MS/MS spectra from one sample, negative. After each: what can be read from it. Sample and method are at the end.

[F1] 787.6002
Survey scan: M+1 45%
BIG PEAKS: [78.9594 [O3P-],713.5547,168.0444 [C4H11NO4P-]]
MID-SIZE PEAKS: [762.4365,101.1396,480.9638,139.8518,100.0154]
Assignment: Lipid SM 36:2;O2 (C41H81N2O6P, [M+CH3COO]-); chains and positions are not fixed. Estimated probability 0.97. Observed at 16.7 min. CE 40.

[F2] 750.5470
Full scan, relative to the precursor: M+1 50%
BIG PEAKS: [303.2334 [C20H31O2-],750.5491 [C43H77NO7P- (precursor)],78.9593 [O3P-]]
MID-SIZE PEAKS: [464.3145 [C23H47NO6P-],59.0142 [C2H3O2-],140.0126 [C2H7NO4P-]]
SMALL PEAKS: [259.2424,331.2628,267.2696,196.0382,124.1419,249.9813]
Assignment: Ion C43H77NO7P-, likely [M-H]- of C43H78NO7P; structure open. Class: Glycerophospholipids. Estimated probability 0.99. Observed at 16.5 min. CE 40.

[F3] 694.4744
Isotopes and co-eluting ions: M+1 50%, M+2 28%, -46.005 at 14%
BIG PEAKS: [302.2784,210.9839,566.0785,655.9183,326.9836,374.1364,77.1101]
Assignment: Unknown. Observed at 16.4 min. CE 40.

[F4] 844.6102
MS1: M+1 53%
BIG PEAKS: [281.2495 [C18H33O2-],770.5723 [C43H81NO8P- (loss of C3H6O2)]]
MID-SIZE PEAKS: [59.0140 [C2H3O2-],78.9593 [O3P-]]
SMALL PEAKS: [506.3248]
Assignment: Fragments are those of a phosphatidylcholine. Mass fits PC 18:1_18:1, C44H84NO8P, as [M+CH3COO]-. Observed at 16.5 min. CE 40.

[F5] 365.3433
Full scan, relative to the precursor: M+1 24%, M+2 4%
BIG PEAKS: [365.3439 [C24H45O2- (precursor)],302.2983 [C22H38-•]]
MID-SIZE PEAKS: [51.9383,274.7698]
Assignment: Composition C24H45O2-; not identified further. Estimated probability 0.99. Observed at 16.7 min. CE 40.

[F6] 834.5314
BIG PEAKS: [283.2654 [C18H35O2-],78.9594 [O3P-],152.9966 [C3H6O5P-],419.2577 [C21H40O6P-],255.2338 [C16H31O2-],747.4990 [C43H72O8P- (loss of C3H5NO2)],281.2495 [C18H33O2-]]
MID-SIZE PEAKS: [699.5030 [C42H70NO5P-•],437.2672 [C21H42O7P-],297.2453 [C18H33O3-],302.2992,125.0014 [C2H6O4P-],760.5455 [C45H77O7P-•],59.0141 [C2H3O2-],834.5358 [C46H77NO10P- (precursor)],96.9700 [H2O4P-],463.2275 [C25H36O6P-],327.2331 [C22H31O2-]]
SMALL PEAKS: [526.8918,732.4952,700.5012,107.8584]
Assignment: Ion C46H77NO10P-, likely [M-H]- of C46H78NO10P; structure open. Estimated probability 0.95. Observed at 16.5 min. CE 40.

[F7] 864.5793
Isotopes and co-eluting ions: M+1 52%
BIG PEAKS: [255.2340 [C16H31O2-],327.2334 [C22H31O2-],790.5400 [C45H77NO8P- (loss of C3H6O2)],78.9593 [O3P-],283.2434 [C21H31-]]
MID-SIZE PEAKS: [480.3093 [C23H47NO7P-],168.0428 [C4H11NO4P-]]
SMALL PEAKS: [853.1863,710.5190 [C47H68NO4-],302.2736,426.9608,504.2939,163.8956,730.9617,172.1317,145.8352]
Assignment: Level 3: PC 16:0_22:6 | C46H80NO8P | [M+CH3COO]-. Observed at 16.6 min. CE 40.

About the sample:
Organism or sample type: Mus musculus
Instrument: Thermo Q Exactive HF hybrid Orbitrap
Study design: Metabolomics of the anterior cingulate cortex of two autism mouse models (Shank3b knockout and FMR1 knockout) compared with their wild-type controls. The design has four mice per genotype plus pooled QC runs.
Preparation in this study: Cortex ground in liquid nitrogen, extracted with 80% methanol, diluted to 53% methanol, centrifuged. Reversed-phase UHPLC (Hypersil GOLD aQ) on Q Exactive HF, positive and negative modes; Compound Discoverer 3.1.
Genotype: Shank3b knockout
Material: anterior cingulate cortex
Sample: treatment: KO; chromatography: Reversed phase; Thermo Hypersil GOLD aQ (100 x 2.1mm,1.9um)
Dataset: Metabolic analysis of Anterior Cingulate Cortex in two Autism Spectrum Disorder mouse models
